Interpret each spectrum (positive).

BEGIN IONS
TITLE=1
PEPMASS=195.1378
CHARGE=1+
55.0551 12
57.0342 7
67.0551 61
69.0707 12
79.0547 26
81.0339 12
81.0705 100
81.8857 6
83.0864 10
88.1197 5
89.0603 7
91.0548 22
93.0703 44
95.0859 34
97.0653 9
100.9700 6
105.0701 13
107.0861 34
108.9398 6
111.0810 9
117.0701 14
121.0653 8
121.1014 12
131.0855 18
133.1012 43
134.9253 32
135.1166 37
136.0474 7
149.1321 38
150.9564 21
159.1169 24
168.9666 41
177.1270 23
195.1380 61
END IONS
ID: The ion is C12H19O2+. Estimated probability 1.00. Observed at 19.8 min.
Assigned peaks: 55.0551 C4H7+; 57.0342 C3H5O+; 67.0551 C5H7+; 69.0707 C5H9+; 79.0547 C6H7+; 81.0339 C5H5O+; 81.0705 C6H9+; 83.0864 C6H11+; 91.0548 C7H7+; 93.0703 C7H9+; 95.0859 C7H11+; 97.0653 C6H9O+ (C6H10O lost); 105.0701 C8H9+ (C4H10O2 lost); 107.0861 C8H11+ (C4H8O2 lost); 111.0810 C7H11O+ (C5H8O lost); 117.0701 C9H9+ (C3H10O2 lost); 121.0653 C8H9O+ (C4H10O lost); 121.1014 C9H13+ (C3H6O2 lost); 131.0855 C10H11+ (C2H8O2 lost); 133.1012 C10H13+ (C2H6O2 lost); 135.1166 C10H15+ (C2H4O2 lost); 149.1321 C11H17+ (CH2O2 lost); 159.1169 C12H15+ (2 H2O lost); 177.1270 C12H17O+ (H2O lost); 195.1380 C12H19O2+ (precursor)

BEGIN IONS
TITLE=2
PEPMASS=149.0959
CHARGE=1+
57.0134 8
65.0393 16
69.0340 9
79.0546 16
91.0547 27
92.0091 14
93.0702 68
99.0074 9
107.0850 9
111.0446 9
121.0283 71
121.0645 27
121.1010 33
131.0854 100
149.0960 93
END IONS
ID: The ion is C10H13O+. Estimated probability 1.00. Observed at 20.5 min.
Assigned peaks: 65.0393 C5H5+ (C5H8O lost); 69.0340 C4H5O+ (C6H8 lost); 79.0546 C6H7+ (C4H6O lost); 91.0547 C7H7+ (C3H6O lost); 93.0702 C7H9+ (C3H4O lost); 107.0850 C8H11+ (C2H2O lost); 121.0645 C8H9O+ (C2H4 lost); 121.1010 C9H13+ (CO lost); 131.0854 C10H11+ (H2O lost); 149.0960 C10H13O+ (precursor)

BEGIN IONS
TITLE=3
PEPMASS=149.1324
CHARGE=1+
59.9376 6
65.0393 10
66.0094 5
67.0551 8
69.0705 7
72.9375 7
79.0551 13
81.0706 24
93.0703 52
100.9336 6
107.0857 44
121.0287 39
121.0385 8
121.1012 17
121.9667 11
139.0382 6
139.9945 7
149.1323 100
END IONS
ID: The ion is C11H17+. Estimated probability 1.00. Observed at 19.2 min.
Assigned peaks: 65.0393 C5H5+ (C6H12 lost); 67.0551 C5H7+ (C6H10 lost); 69.0705 C5H9+ (C6H8 lost); 79.0551 C6H7+ (C5H10 lost); 81.0706 C6H9+ (C5H8 lost); 93.0703 C7H9+ (C4H8 lost); 107.0857 C8H11+ (C3H6 lost); 121.1012 C9H13+ (C2H4 lost); 149.1323 C11H17+ (precursor)

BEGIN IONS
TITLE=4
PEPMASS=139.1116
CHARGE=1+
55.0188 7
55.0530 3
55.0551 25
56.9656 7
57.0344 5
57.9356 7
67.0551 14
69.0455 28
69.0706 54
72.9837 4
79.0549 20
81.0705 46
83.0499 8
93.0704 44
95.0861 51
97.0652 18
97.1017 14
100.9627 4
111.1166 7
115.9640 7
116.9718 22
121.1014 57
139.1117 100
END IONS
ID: The ion is C9H15O+. Estimated probability 1.00. Observed at 15.7 min.
Assigned peaks: 55.0188 C3H3O+ (C6H12 lost); 55.0551 C4H7+ (C5H8O lost); 57.0344 C3H5O+ (C6H10 lost); 67.0551 C5H7+ (C4H8O lost); 69.0706 C5H9+ (C4H6O lost); 79.0549 C6H7+ (C3H8O lost); 81.0705 C6H9+ (C3H6O lost); 83.0499 C5H7O+ (C4H8 lost); 93.0704 C7H9+ (C2H6O lost); 95.0861 C7H11+ (C2H4O lost); 97.0652 C6H9O+ (C3H6 lost); 97.1017 C7H13+ (C2H2O lost); 111.1166 C8H15+ (CO lost); 121.1014 C9H13+ (H2O lost); 139.1117 C9H15O+ (precursor)

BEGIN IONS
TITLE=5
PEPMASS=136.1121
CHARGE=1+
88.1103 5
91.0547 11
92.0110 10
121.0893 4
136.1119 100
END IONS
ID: The ion is C9H14N+. Estimated probability 0.95. Observed at 20.6 min.
Assigned peaks: 91.0547 C7H7+ (C2H7N lost); 121.0893 C8H11N+•; 136.1119 C9H14N+ (precursor)

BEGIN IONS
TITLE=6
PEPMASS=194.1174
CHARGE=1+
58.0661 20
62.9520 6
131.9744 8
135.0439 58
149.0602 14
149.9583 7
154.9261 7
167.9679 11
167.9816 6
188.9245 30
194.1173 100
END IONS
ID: The ion is C11H16NO2+. Estimated probability 0.99. Observed at 16.9 min.
Chance of each structure for C11H15NO2 [M+H]+: 3,4-Methylenedioxy-N-methylamphetamine (MDMA), CNC(C)Cc1ccc2c(c1)OCO2 (0.41); 1,3-Benzodioxolylbutanamine, CCC(N)Cc1ccc2c(c1)OCO2 (0.07); Lobivine, CN(C)CCc1ccc2c(c1)OCO2 (0.06); 3,4-Methylenedioxyphentermine, CC(C)(N)Cc1ccc2c(c1)OCO2 (0.04); something else (0.42)
Assigned peaks: 58.0661 C3H8N+; 135.0439 C8H7O2+ (C3H9N lost); 149.0602 C9H9O2+ (C2H7N lost); 194.1173 C11H16NO2+ (precursor)

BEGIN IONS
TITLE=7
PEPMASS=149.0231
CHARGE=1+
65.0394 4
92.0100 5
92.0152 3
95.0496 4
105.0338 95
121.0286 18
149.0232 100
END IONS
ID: The ion is C8H5O3+. Estimated probability 1.00. Observed at 14.7 min.
Assigned peaks: 65.0394 C5H5+ (C3O3 lost); 105.0338 C7H5O+ (CO2 lost); 121.0286 C7H5O2+ (CO lost); 149.0232 C8H5O3+ (precursor)

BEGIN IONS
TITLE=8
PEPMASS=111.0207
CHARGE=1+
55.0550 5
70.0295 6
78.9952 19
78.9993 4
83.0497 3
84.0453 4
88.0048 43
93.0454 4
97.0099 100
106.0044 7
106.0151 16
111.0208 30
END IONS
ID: Unknown. Observed at 14.1 min.

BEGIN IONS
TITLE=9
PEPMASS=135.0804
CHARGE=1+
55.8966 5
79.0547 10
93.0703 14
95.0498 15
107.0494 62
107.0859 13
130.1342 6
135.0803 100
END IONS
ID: The ion is C9H11O+. Likely class: Phenol ethers. Estimated probability 1.00. Observed at 21.3 min.
Assigned peaks: 79.0547 C6H7+ (C3H4O lost); 93.0703 C7H9+ (C2H2O lost); 95.0498 C6H7O+ (C3H4 lost); 107.0494 C7H7O+ (C2H4 lost); 107.0859 C8H11+ (CO lost); 135.0803 C9H11O+ (precursor)

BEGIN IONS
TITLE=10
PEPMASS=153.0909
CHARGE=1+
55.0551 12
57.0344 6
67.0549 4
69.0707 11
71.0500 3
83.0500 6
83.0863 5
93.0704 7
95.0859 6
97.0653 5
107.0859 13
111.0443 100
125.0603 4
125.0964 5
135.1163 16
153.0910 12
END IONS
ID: The ion is C9H13O2+. Estimated probability 1.00. Observed at 14.7 min.
Chance of each structure: 2-Isopropyl-1,4-benzenediol, CC(C)c1cc(O)ccc1O as [M+H]+ (0.07); 4-hydroxybut-2-enyl 3-methylbut-2-enoate, CC(C)=CC(=O)OCC=CCO as [M+H-H2O]+ (0.03); something else (0.90)
Assigned peaks: 55.0551 C4H7+ (C5H6O2 lost); 57.0344 C3H5O+ (C6H8O lost); 67.0549 C5H7+ (C4H6O2 lost); 69.0707 C5H9+ (C4H4O2 lost); 83.0500 C5H7O+ (C4H6O lost); 83.0863 C6H11+ (C3H2O2 lost); 93.0704 C7H9+ (C2H4O2 lost); 95.0859 C7H11+ (C2H2O2 lost); 97.0653 C6H9O+ (C3H4O lost); 107.0859 C8H11+ (CH2O2 lost); 111.0443 C6H7O2+ (C3H6 lost); 125.0603 C7H9O2+ (C2H4 lost); 125.0964 C8H13O+ (CO lost); 153.0910 C9H13O2+ (precursor)

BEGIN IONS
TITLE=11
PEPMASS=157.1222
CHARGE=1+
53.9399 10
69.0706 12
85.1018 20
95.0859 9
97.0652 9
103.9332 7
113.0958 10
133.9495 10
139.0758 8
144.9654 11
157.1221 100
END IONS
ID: The ion is C9H17O2+. Estimated probability 0.96. Observed at 21.4 min.
Assigned peaks: 69.0706 C5H9+ (C4H8O2 lost); 85.1018 C6H13+ (C3H4O2 lost); 95.0859 C7H11+ (C2H6O2 lost); 97.0652 C6H9O+ (C3H8O lost); 113.0958 C7H13O+ (C2H4O lost); 157.1221 C9H17O2+ (precursor)

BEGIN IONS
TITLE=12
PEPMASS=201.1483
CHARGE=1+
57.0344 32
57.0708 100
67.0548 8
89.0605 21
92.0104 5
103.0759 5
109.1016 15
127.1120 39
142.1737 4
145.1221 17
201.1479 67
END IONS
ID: The ion is C11H21O3+. Estimated probability 1.00. Observed at 20.1 min.
Assigned peaks: 57.0344 C3H5O+; 57.0708 C4H9+; 67.0548 C5H7+; 103.0759 C5H11O2+ (C6H10O lost); 109.1016 C8H13+ (C3H8O3 lost); 127.1120 C8H15O+ (C3H6O2 lost); 145.1221 C8H17O2+ (C3H4O lost); 201.1479 C11H21O3+ (precursor)

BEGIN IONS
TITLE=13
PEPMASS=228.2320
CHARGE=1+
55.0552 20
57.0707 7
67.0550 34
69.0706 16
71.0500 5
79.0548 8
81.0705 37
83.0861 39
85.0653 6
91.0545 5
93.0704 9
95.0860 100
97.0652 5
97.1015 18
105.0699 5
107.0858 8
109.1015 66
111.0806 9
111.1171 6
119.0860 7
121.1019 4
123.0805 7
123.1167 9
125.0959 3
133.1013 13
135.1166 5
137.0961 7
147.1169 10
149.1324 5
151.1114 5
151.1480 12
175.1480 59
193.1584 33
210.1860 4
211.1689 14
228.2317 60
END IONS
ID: The ion is C14H30NO+. Estimated probability 0.97. Observed at 22.9 min.
Assigned peaks: 55.0552 C4H7+; 57.0707 C4H9+; 67.0550 C5H7+; 69.0706 C5H9+; 71.0500 C4H7O+; 79.0548 C6H7+; 81.0705 C6H9+; 83.0861 C6H11+; 85.0653 C5H9O+; 93.0704 C7H9+; 95.0860 C7H11+; 97.0652 C6H9O+; 97.1015 C7H13+; 107.0858 C8H11+; 109.1015 C8H13+; 111.0806 C7H11O+; 111.1171 C8H15+; 123.1167 C9H15+; 151.1480 C11H19+ (C3H11NO lost); 228.2317 C14H30NO+ (precursor)

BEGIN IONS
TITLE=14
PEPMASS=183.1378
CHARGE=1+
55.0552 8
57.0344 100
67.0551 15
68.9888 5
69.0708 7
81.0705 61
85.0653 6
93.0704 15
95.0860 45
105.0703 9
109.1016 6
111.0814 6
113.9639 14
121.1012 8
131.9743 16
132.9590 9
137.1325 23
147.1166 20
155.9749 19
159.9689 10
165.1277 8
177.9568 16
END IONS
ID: The ion is C11H19O2+. Estimated probability 1.00. Observed at 19.8 min.
Assigned peaks: 55.0552 C4H7+; 57.0344 C3H5O+; 67.0551 C5H7+; 69.0708 C5H9+; 81.0705 C6H9+; 85.0653 C5H9O+ (C6H10O lost); 93.0704 C7H9+ (C4H10O2 lost); 95.0860 C7H11+ (C4H8O2 lost); 105.0703 C8H9+ (C3H10O2 lost); 109.1016 C8H13+ (C3H6O2 lost); 111.0814 C7H11O+ (C4H8O lost); 121.1012 C9H13+ (C2H6O2 lost); 137.1325 C10H17+ (CH2O2 lost); 147.1166 C11H15+ (2 H2O lost); 165.1277 C11H17O+ (H2O lost)

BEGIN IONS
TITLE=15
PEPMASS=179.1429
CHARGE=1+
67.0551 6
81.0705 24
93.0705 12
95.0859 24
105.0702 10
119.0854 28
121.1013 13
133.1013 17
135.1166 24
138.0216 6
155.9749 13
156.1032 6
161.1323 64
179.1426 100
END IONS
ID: The ion is C12H19O+. Estimated probability 1.00. Observed at 21.7 min.
Assigned peaks: 67.0551 C5H7+; 81.0705 C6H9+ (C6H10O lost); 93.0705 C7H9+ (C5H10O lost); 95.0859 C7H11+ (C5H8O lost); 105.0702 C8H9+ (C4H10O lost); 119.0854 C9H11+ (C3H8O lost); 121.1013 C9H13+ (C3H6O lost); 133.1013 C10H13+ (C2H6O lost); 135.1166 C10H15+ (C2H4O lost); 161.1323 C12H17+ (H2O lost); 179.1426 C12H19O+ (precursor)

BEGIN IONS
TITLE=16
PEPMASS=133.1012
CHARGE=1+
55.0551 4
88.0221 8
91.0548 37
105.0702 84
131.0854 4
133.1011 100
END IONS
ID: The ion is C10H13+. Estimated probability 1.00. Observed at 17.4 min.
Assigned peaks: 55.0551 C4H7+ (C6H6 lost); 91.0548 C7H7+ (C3H6 lost); 105.0702 C8H9+ (C2H4 lost); 133.1011 C10H13+ (precursor)

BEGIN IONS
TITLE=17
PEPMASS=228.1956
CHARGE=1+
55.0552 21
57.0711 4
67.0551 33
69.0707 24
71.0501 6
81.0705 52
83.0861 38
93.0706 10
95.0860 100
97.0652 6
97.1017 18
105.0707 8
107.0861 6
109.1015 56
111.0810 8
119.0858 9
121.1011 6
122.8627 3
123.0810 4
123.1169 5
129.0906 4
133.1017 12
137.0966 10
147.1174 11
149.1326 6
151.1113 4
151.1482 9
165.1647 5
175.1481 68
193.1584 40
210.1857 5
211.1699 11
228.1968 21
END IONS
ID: The ion is C13H26NO2+. Likely class: Fatty Acyls. Estimated probability 1.00. Observed at 23.0 min.
Assigned peaks: 55.0552 C4H7+; 67.0551 C5H7+; 69.0707 C5H9+; 71.0501 C4H7O+; 81.0705 C6H9+; 83.0861 C6H11+; 93.0706 C7H9+; 95.0860 C7H11+; 97.0652 C6H9O+; 97.1017 C7H13+; 105.0707 C8H9+; 107.0861 C8H11+; 109.1015 C8H13+; 111.0810 C7H11O+; 119.0858 C9H11+; 121.1011 C9H13+; 123.0810 C8H11O+; 123.1169 C9H15+; 133.1017 C10H13+ (C3H13NO2 lost); 147.1174 C11H15+ (C2H11NO2 lost); 149.1326 C11H17+ (C2H9NO2 lost); 151.1113 C10H15O+ (C3H11NO lost); 151.1482 C11H19+ (C2H7NO2 lost); 165.1647 C12H21+ (CH5NO2 lost); 175.1481 C13H19+ (2 H2O + NH3 lost); 193.1584 C13H21O+ (H2O + NH3 lost); 210.1857 C13H24NO+ (H2O lost); 211.1699 C13H23O2+ (NH3 lost); 228.1968 C13H26NO2+ (precursor)

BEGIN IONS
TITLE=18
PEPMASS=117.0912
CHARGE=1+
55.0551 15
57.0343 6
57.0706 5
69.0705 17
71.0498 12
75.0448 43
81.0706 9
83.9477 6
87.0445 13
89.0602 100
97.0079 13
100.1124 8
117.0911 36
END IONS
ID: Ion C6H13O2+, likely [M+H]+ of C6H12O2; structure open. Likely class: Fatty Acyls. Estimated probability 0.99. Observed at 16.2 min.
Chance of each structure for C6H12O2 [M+H]+: hexanoate, CCCCCC(=O)O (0.57); 4-Methylvaleric acid, CC(C)CCC(=O)O (0.10); 2-Methylvaleric Acid, CCCC(C)C(=O)O (0.05); CCC(C)CC(=O)O (0.04); something else (0.24)
Assigned peaks: 55.0551 C4H7+ (C2H6O2 lost); 57.0343 C3H5O+ (C3H8O lost); 57.0706 C4H9+ (C2H4O2 lost); 69.0705 C5H9+ (CH4O2 lost); 71.0498 C4H7O+ (C2H6O lost); 75.0448 C3H7O2+ (C3H6 lost); 81.0706 C6H9+ (2 H2O lost); 87.0445 C4H7O2+ (C2H6 lost); 89.0602 C4H9O2+ (C2H4 lost); 117.0911 C6H13O2+ (precursor)

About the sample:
MS platform: Q Exactive
Material: sewage sludge
Method: iterative inclusion list acquisition
Study: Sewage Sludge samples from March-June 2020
